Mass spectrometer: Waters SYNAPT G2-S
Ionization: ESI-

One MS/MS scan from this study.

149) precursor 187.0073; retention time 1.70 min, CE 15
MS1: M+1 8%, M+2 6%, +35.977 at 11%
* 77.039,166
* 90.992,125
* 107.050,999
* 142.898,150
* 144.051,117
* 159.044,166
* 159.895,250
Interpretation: Ion C7H7O4S-, likely [M-H]- of C7H8O4S; structure open. (p = 0.97).
Assigned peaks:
- 107.050 C7H7O- (SO3 lost)
- 77.039 C6H5-
Structure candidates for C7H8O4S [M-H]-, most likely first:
- p-Cresol sulfate, Cc1ccc(OS(=O)(=O)O)cc1 (0.30)
- o-cresol sulfate, Cc1ccccc1OS(=O)(=O)O (0.05)
- 4-methyl-5-oxocyclohexa-1,3-diene-1-sulfonic acid, CC1=CC=C(S(=O)(=O)O)CC1=O (0.03)
- none of these (0.62)
